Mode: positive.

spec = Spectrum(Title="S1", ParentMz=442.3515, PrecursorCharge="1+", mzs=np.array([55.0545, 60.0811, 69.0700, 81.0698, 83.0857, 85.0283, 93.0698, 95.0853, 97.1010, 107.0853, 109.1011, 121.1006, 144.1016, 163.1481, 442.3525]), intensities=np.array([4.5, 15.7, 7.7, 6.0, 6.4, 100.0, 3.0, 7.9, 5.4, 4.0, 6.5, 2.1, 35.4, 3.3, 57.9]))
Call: Level 3: CAR 18:1;O | C25H47NO5 | [M+H]+. Elutes at 5.3 min.
Peak assignments: 55.0545 = C4H7+ | 60.0811 = C3H10N+ | 69.0700 = C5H9+ | 81.0698 = C6H9+ | 83.0857 = C6H11+ | 85.0283 = C4H5O2+ | 95.0853 = C7H11+ | 97.1010 = C7H13+ | 109.1011 = C8H13+ | 144.1016 = C7H14NO2+ | 442.3525 = C25H48NO5+ (precursor)

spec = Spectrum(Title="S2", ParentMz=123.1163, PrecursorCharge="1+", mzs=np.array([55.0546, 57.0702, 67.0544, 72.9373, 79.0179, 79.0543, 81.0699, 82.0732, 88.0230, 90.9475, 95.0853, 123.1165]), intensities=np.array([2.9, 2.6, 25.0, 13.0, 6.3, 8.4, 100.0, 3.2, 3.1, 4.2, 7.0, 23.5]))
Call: The ion is C9H15+. Elutes at 5.3 min.
Peak assignments: 67.0544 = C5H7+ | 79.0543 = C6H7+ | 81.0699 = C6H9+ | 95.0853 = C7H11+ | 123.1165 = C9H15+ (precursor)

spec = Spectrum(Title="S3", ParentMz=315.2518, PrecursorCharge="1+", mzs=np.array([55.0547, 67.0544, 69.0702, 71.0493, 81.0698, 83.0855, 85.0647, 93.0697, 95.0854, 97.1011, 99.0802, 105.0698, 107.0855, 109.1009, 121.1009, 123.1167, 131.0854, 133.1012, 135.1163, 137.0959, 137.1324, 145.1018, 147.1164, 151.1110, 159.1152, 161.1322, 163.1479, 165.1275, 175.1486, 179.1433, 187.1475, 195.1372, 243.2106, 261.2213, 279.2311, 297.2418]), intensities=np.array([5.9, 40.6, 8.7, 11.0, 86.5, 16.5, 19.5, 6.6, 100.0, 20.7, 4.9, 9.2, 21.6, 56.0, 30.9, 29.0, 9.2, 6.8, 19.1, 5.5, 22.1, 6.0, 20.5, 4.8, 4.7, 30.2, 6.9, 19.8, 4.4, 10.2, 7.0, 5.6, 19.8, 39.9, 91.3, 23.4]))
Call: Likely formula C18H34O4 ([M+H]+, ion C18H35O4+). Elutes at 5.4 min.
Peak assignments: 55.0547 = C4H7+ | 67.0544 = C5H7+ | 69.0702 = C5H9+ | 71.0493 = C4H7O+ | 81.0698 = C6H9+ | 83.0855 = C6H11+ | 85.0647 = C5H9O+ | 93.0697 = C7H9+ | 95.0854 = C7H11+ | 97.1011 = C7H13+ | 99.0802 = C6H11O+ | 105.0698 = C8H9+ | 107.0855 = C8H11+ | 109.1009 = C8H13+ | 121.1009 = C9H13+ | 123.1167 = C9H15+ | 131.0854 = C10H11+ | 133.1012 = C10H13+ | 135.1163 = C10H15+ | 137.0959 = C9H13O+ | 137.1324 = C10H17+ | 145.1018 = C11H13+ | 147.1164 = C11H15+ | 151.1110 = C10H15O+ | 161.1322 = C12H17+ | 163.1479 = C12H19+ | 165.1275 = C11H17O+ | 243.2106 = C18H27+ | 261.2213 = C18H29O+ | 279.2311 = C18H31O2+ | 297.2418 = C18H33O3+
Possible structures for C18H34O4 [M+H]+ (probability): 18-hydroxy-(9,10)-epoxy-octadecanoate, O=C(O)CCCCCCCC1OC1CCCCCCCCO, p=0.10 | other, p=0.90

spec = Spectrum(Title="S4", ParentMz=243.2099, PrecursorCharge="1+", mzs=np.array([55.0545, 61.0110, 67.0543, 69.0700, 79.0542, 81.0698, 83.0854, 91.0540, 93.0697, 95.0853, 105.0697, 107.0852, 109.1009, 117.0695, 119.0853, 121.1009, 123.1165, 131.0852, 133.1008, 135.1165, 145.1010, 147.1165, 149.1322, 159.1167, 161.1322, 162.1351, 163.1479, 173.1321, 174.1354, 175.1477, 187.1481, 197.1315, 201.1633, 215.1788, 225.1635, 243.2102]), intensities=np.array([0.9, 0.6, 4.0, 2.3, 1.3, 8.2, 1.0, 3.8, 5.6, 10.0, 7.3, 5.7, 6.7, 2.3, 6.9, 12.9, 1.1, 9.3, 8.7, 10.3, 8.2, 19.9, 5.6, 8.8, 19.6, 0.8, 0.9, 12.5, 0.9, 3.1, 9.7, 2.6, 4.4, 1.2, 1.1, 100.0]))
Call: The ion is C18H27+. May be an in-source fragment of S3. Elutes at 5.4 min.
Peak assignments: 55.0545 = C4H7+ | 67.0543 = C5H7+ | 69.0700 = C5H9+ | 79.0542 = C6H7+ | 81.0698 = C6H9+ | 83.0854 = C6H11+ | 91.0540 = C7H7+ | 93.0697 = C7H9+ | 95.0853 = C7H11+ | 105.0697 = C8H9+ | 107.0852 = C8H11+ | 109.1009 = C8H13+ | 117.0695 = C9H9+ | 119.0853 = C9H11+ | 121.1009 = C9H13+ | 123.1165 = C9H15+ | 131.0852 = C10H11+ | 133.1008 = C10H13+ | 135.1165 = C10H15+ | 145.1010 = C11H13+ | 147.1165 = C11H15+ | 149.1322 = C11H17+ | 159.1167 = C12H15+ | 161.1322 = C12H17+ | 163.1479 = C12H19+ | 173.1321 = C13H17+ | 175.1477 = C13H19+ | 187.1481 = C14H19+ | 201.1633 = C15H21+ | 215.1788 = C16H23+ | 243.2102 = C18H27+ (precursor)

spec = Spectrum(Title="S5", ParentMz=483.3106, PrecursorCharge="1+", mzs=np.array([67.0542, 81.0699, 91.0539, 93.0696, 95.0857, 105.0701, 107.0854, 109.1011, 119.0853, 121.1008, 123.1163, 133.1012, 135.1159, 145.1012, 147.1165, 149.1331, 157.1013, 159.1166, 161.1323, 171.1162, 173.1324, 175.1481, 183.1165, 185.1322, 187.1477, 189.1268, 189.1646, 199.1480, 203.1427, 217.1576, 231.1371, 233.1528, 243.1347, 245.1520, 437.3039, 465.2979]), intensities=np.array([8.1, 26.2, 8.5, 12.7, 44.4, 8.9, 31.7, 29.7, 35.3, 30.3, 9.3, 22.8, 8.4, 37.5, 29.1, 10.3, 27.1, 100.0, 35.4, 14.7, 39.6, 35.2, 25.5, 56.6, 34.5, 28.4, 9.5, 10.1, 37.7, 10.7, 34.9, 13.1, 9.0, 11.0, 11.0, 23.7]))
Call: The ion is C30H43O5+. Elutes at 5.4 min.
Peak assignments: 67.0542 = C5H7+ | 81.0699 = C6H9+ | 91.0539 = C7H7+ | 93.0696 = C7H9+ | 95.0857 = C7H11+ | 105.0701 = C8H9+ | 107.0854 = C8H11+ | 109.1011 = C8H13+ | 119.0853 = C9H11+ | 121.1008 = C9H13+ | 123.1163 = C9H15+ | 133.1012 = C10H13+ | 135.1159 = C10H15+ | 145.1012 = C11H13+ | 147.1165 = C11H15+ | 149.1331 = C11H17+ | 157.1013 = C12H13+ | 159.1166 = C12H15+ | 161.1323 = C12H17+ | 171.1162 = C13H15+ | 173.1324 = C13H17+ | 175.1481 = C13H19+ | 183.1165 = C14H15+ | 185.1322 = C14H17+ | 187.1477 = C14H19+ | 189.1268 = C13H17O+ | 199.1480 = C15H19+ | 203.1427 = C14H19O+ | 217.1576 = C15H21O+ | 231.1371 = C15H19O2+ | 233.1528 = C15H21O2+ | 245.1520 = C16H21O2+ | 437.3039 = C29H41O3+ | 465.2979 = C30H41O4+

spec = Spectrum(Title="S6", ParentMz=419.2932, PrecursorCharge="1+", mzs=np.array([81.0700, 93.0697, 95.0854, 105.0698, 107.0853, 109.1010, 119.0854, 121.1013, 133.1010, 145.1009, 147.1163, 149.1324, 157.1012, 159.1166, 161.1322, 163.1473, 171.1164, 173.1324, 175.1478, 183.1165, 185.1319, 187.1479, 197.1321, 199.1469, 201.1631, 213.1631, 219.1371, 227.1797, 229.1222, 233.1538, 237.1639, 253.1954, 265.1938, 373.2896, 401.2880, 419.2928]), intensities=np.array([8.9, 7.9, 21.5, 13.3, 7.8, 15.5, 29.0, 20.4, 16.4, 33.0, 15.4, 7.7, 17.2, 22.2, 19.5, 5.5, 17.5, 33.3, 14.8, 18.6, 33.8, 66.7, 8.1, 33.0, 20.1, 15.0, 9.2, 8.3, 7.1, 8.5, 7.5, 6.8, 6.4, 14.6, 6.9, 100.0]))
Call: The ion is C29H39O2+. Elutes at 5.4 min.
Peak assignments: 81.0700 = C6H9+ | 93.0697 = C7H9+ | 95.0854 = C7H11+ | 105.0698 = C8H9+ | 107.0853 = C8H11+ | 109.1010 = C8H13+ | 119.0854 = C9H11+ | 121.1013 = C9H13+ | 133.1010 = C10H13+ | 145.1009 = C11H13+ | 147.1163 = C11H15+ | 149.1324 = C11H17+ | 157.1012 = C12H13+ | 159.1166 = C12H15+ | 161.1322 = C12H17+ | 163.1473 = C12H19+ | 171.1164 = C13H15+ | 173.1324 = C13H17+ | 175.1478 = C13H19+ | 183.1165 = C14H15+ | 185.1319 = C14H17+ | 187.1479 = C14H19+ | 197.1321 = C15H17+ | 199.1469 = C15H19+ | 201.1631 = C15H21+ | 213.1631 = C16H21+ | 219.1371 = C14H19O2+ | 227.1797 = C17H23+ | 229.1222 = C15H17O2+ | 233.1538 = C15H21O2+ | 237.1639 = C18H21+ | 253.1954 = C19H25+ | 265.1938 = C20H25+ | 373.2896 = C28H37+ | 419.2928 = C29H39O2+ (precursor)

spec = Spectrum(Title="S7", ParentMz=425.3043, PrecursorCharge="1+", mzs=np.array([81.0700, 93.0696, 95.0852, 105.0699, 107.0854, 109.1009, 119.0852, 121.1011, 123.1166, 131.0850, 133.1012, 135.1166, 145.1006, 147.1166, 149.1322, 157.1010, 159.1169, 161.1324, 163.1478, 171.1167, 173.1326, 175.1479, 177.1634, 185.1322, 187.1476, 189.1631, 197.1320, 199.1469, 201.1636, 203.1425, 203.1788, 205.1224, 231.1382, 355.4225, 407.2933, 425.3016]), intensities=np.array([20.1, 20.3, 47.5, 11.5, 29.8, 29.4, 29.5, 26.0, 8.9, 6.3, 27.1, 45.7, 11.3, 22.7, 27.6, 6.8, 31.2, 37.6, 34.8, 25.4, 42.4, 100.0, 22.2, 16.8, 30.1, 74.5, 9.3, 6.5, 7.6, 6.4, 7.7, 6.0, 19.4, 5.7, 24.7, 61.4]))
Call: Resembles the [M+H]+ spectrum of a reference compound (CC(=CCCC(C)C1CCC2(C)C3=CCC4C(C)(C)C(=O)CCC4(C)C3CCC12C)C(=O)O, m/z 455.3520); the precursor differs by -C2H6. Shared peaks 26, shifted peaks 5. That gives C28H40O3 ([M+H]+). The scaffold is a hypothesis. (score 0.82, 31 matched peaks). Elutes at 5.4 min.
Peak assignments: 81.0700 = C6H9+ | 93.0696 = C7H9+ | 95.0852 = C7H11+ | 105.0699 = C8H9+ | 107.0854 = C8H11+ | 109.1009 = C8H13+ | 119.0852 = C9H11+ | 121.1011 = C9H13+ | 123.1166 = C9H15+ | 131.0850 = C10H11+ | 133.1012 = C10H13+ | 135.1166 = C10H15+ | 145.1006 = C11H13+ | 147.1166 = C11H15+ | 149.1322 = C11H17+ | 157.1010 = C12H13+ | 159.1169 = C12H15+ | 161.1324 = C12H17+ | 163.1478 = C12H19+ | 171.1167 = C13H15+ | 173.1326 = C13H17+ | 175.1479 = C13H19+ | 185.1322 = C14H17+ | 187.1476 = C14H19+ | 189.1631 = C14H21+ | 199.1469 = C15H19+ | 201.1636 = C15H21+ | 203.1788 = C15H23+ | 205.1224 = C13H17O2+ | 407.2933 = C28H39O2+ | 425.3016 = C28H41O3+ (precursor)

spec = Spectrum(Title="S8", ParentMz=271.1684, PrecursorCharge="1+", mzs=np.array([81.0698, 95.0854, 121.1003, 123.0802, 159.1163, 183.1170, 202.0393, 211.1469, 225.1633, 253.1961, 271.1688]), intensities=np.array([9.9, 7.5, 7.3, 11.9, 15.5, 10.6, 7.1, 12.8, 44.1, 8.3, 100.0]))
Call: The ion is C18H23O2+. Elutes at 5.4 min.
Peak assignments: 81.0698 = C6H9+ | 95.0854 = C7H11+ | 121.1003 = C9H13+ | 123.0802 = C8H11O+ | 159.1163 = C12H15+ | 183.1170 = C14H15+ | 211.1469 = C16H19+ | 225.1633 = C17H21+ | 271.1688 = C18H23O2+ (precursor)

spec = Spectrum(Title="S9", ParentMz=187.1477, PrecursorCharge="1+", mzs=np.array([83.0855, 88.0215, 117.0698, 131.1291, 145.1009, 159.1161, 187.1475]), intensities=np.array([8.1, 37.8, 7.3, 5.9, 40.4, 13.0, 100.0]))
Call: The ion is C14H19+. Elutes at 5.5 min.
Peak assignments: 83.0855 = C6H11+ | 117.0698 = C9H9+ | 145.1009 = C11H13+ | 159.1161 = C12H15+ | 187.1475 = C14H19+ (precursor)

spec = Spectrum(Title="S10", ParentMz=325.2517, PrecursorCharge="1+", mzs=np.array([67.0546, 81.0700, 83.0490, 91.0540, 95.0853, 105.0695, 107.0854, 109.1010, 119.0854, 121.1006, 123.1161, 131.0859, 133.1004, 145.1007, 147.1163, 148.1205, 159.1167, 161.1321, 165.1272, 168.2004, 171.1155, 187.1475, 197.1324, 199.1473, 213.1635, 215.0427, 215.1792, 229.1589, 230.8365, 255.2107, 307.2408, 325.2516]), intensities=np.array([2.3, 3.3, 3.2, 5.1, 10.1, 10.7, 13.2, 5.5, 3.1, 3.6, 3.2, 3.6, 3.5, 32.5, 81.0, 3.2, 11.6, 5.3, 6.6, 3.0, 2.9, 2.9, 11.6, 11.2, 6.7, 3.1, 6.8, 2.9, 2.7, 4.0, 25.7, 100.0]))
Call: The ion is C23H33O+. Elutes at 5.5 min.
Peak assignments: 81.0700 = C6H9+ | 91.0540 = C7H7+ | 95.0853 = C7H11+ | 105.0695 = C8H9+ | 107.0854 = C8H11+ | 109.1010 = C8H13+ | 121.1006 = C9H13+ | 131.0859 = C10H11+ | 133.1004 = C10H13+ | 145.1007 = C11H13+ | 147.1163 = C11H15+ | 159.1167 = C12H15+ | 161.1321 = C12H17+ | 165.1272 = C11H17O+ | 197.1324 = C15H17+ | 199.1473 = C15H19+ | 213.1635 = C16H21+ | 215.1792 = C16H23+ | 255.2107 = C19H27+ | 307.2408 = C23H31+ | 325.2516 = C23H33O+ (precursor)

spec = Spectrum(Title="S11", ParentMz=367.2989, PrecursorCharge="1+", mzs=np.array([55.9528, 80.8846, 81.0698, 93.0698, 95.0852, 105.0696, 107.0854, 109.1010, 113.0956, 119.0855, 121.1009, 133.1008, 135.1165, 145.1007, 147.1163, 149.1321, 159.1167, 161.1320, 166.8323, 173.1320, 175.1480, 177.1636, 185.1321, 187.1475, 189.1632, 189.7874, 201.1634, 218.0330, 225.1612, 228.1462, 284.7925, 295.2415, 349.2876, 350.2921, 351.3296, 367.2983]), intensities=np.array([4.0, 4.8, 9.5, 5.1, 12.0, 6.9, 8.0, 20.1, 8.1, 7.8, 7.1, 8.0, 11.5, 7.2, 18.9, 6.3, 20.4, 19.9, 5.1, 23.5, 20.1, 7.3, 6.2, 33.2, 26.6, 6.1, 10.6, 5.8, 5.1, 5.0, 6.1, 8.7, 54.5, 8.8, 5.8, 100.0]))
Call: The ion is C26H39O+. Elutes at 5.5 min.
Peak assignments: 81.0698 = C6H9+ | 93.0698 = C7H9+ | 95.0852 = C7H11+ | 105.0696 = C8H9+ | 107.0854 = C8H11+ | 109.1010 = C8H13+ | 113.0956 = C7H13O+ | 119.0855 = C9H11+ | 121.1009 = C9H13+ | 133.1008 = C10H13+ | 135.1165 = C10H15+ | 145.1007 = C11H13+ | 147.1163 = C11H15+ | 149.1321 = C11H17+ | 159.1167 = C12H15+ | 161.1320 = C12H17+ | 173.1320 = C13H17+ | 175.1480 = C13H19+ | 177.1636 = C13H21+ | 185.1321 = C14H17+ | 187.1475 = C14H19+ | 189.1632 = C14H21+ | 201.1634 = C15H21+ | 295.2415 = C22H31+ | 349.2876 = C26H37+ | 367.2983 = C26H39O+ (precursor)
Possible structures for C26H42O3 [M+H-2H2O]+ (probability): CCC(=O)CCC(C)C1CCC2C3C(O)C=C4CC(O)CCC4(C)C3CCC12C (in silico), p=0.11 | CC12CCC(O)CC1=CCC1C2CCC2(C)C(CCCC3(O)CCOC3)CCC12, p=0.05 | C=CC(=O)CCC(C)C1CCC2C3CC(O)C4CC(O)CCC4(C)C3CCC12C (in silico), p=0.03 | other, p=0.81

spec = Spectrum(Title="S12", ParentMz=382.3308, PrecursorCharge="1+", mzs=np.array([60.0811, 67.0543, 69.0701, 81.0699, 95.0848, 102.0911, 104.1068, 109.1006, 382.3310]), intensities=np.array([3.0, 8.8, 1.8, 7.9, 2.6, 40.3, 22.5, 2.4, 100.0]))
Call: The ion is C23H44NO3+. Elutes at 5.5 min.
Peak assignments: 60.0811 = C3H10N+ | 67.0543 = C5H7+ | 69.0701 = C5H9+ | 81.0699 = C6H9+ | 95.0848 = C7H11+ | 102.0911 = C5H12NO+ | 104.1068 = C5H14NO+ | 109.1006 = C8H13+ | 382.3310 = C23H44NO3+ (precursor)

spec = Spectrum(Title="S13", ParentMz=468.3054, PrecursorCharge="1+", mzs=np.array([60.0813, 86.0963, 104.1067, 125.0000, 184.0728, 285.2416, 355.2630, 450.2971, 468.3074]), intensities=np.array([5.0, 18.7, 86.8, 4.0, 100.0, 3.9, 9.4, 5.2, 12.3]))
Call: Level 3: LPC 14:0 | C22H46NO7P | [M+H]+. Elutes at 5.6 min.
Peak assignments: 60.0813 = C3H10N+ | 86.0963 = C5H12N+ | 104.1067 = C5H14NO+ | 125.0000 = C2H6O4P+ | 184.0728 = C5H15NO4P+ | 450.2971 = C22H45NO6P+ | 468.3074 = C22H47NO7P+ (precursor)

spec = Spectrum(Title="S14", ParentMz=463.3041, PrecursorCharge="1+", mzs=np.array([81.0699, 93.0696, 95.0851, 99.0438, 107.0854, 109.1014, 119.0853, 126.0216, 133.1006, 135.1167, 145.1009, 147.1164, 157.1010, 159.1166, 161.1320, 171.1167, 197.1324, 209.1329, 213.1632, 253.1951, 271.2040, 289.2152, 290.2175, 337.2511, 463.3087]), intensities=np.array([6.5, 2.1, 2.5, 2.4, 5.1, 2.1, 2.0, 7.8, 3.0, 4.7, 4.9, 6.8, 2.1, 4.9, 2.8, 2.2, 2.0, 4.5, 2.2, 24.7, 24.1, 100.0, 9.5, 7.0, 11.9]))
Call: Likely formula C27H42O6 ([M+H]+, ion C27H43O6+). Likely class: Steroids and steroid derivatives. Elutes at 5.7 min.
Peak assignments: 81.0699 = C6H9+ | 107.0854 = C8H11+ | 135.1167 = C10H15+ | 145.1009 = C11H13+ | 147.1164 = C11H15+ | 159.1166 = C12H15+ | 209.1329 = C16H17+ | 253.1951 = C19H25+ | 271.2040 = C19H27O+ | 289.2152 = C19H29O2+ | 337.2511 = C24H33O+ | 463.3087 = C27H43O6+ (precursor)

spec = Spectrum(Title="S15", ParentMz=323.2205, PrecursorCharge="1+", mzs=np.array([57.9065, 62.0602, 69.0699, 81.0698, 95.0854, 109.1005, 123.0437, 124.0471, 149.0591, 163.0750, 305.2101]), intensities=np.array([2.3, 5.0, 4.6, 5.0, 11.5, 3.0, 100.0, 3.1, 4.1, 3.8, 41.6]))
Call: Likely formula C19H30O4 ([M+H]+, ion C19H31O4+). Elutes at 5.7 min.
Peak assignments: 69.0699 = C5H9+ | 81.0698 = C6H9+ | 95.0854 = C7H11+ | 123.0437 = C7H7O2+ | 149.0591 = C9H9O2+ | 305.2101 = C19H29O3+
Possible structures for C19H30O4 [M+H]+ (probability): O=C(O)CCCCCCCCCCCCc1cc(O)cc(O)c1 (in silico), p=0.17 | other, p=0.83

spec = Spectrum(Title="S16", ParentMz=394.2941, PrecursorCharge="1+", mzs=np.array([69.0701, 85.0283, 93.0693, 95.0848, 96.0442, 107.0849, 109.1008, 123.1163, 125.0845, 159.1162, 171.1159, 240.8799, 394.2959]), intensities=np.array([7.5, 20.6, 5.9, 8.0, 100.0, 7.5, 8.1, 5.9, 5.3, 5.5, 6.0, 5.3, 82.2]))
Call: Ion formula probably C23H40NO4+. Elutes at 5.7 min.
Peak assignments: 69.0701 = C5H9+ | 85.0283 = C4H5O2+ | 93.0693 = C7H9+ | 95.0848 = C7H11+ | 96.0442 = C5H6NO+ | 107.0849 = C8H11+ | 109.1008 = C8H13+ | 123.1163 = C9H15+ | 159.1162 = C12H15+ | 171.1159 = C13H15+ | 394.2959 = C23H40NO4+ (precursor)

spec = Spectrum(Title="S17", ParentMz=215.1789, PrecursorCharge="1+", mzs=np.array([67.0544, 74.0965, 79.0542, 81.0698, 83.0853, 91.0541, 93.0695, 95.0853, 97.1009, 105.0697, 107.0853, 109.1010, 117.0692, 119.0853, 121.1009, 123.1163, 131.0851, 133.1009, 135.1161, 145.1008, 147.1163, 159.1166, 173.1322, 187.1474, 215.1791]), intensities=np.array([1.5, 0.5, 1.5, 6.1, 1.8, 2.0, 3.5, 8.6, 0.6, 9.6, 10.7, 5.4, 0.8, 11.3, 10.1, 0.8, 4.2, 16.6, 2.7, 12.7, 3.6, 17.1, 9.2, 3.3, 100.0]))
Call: The ion is C16H23+. Elutes at 5.7 min.
Peak assignments: 67.0544 = C5H7+ | 79.0542 = C6H7+ | 81.0698 = C6H9+ | 83.0853 = C6H11+ | 91.0541 = C7H7+ | 93.0695 = C7H9+ | 95.0853 = C7H11+ | 105.0697 = C8H9+ | 107.0853 = C8H11+ | 109.1010 = C8H13+ | 117.0692 = C9H9+ | 119.0853 = C9H11+ | 121.1009 = C9H13+ | 123.1163 = C9H15+ | 131.0851 = C10H11+ | 133.1009 = C10H13+ | 135.1161 = C10H15+ | 145.1008 = C11H13+ | 147.1163 = C11H15+ | 159.1166 = C12H15+ | 173.1322 = C13H17+ | 187.1474 = C14H19+ | 215.1791 = C16H23+ (precursor)

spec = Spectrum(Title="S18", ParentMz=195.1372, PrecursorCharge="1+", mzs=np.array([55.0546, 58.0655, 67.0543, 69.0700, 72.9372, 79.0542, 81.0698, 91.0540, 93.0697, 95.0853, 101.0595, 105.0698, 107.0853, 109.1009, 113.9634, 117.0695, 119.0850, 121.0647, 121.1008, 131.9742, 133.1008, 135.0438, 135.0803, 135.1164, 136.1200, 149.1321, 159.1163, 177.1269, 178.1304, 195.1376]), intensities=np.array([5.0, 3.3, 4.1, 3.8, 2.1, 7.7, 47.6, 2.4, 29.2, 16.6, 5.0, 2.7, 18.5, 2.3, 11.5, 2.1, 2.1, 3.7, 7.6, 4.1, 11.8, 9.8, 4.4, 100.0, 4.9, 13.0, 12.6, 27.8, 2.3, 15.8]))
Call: The ion is C12H19O2+. Elutes at 5.7 min.
Peak assignments: 55.0546 = C4H7+ | 67.0543 = C5H7+ | 79.0542 = C6H7+ | 81.0698 = C6H9+ | 93.0697 = C7H9+ | 95.0853 = C7H11+ | 101.0595 = C5H9O2+ | 107.0853 = C8H11+ | 121.1008 = C9H13+ | 133.1008 = C10H13+ | 135.0803 = C9H11O+ | 135.1164 = C10H15+ | 149.1321 = C11H17+ | 159.1163 = C12H15+ | 177.1269 = C12H17O+ | 195.1376 = C12H19O2+ (precursor)

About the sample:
Organism: Mus musculus
MS platform: Q Exactive
Strain: C57BL/6N
Time: necropsy
Sleep: ad libitum
Latitude and longitude as deposited: 42.06 N, 87.67 W
Method: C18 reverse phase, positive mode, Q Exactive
Treatment: MV
Extract: methanol-water (1:1)
Material: stool
Title: ONR Primary - Stool
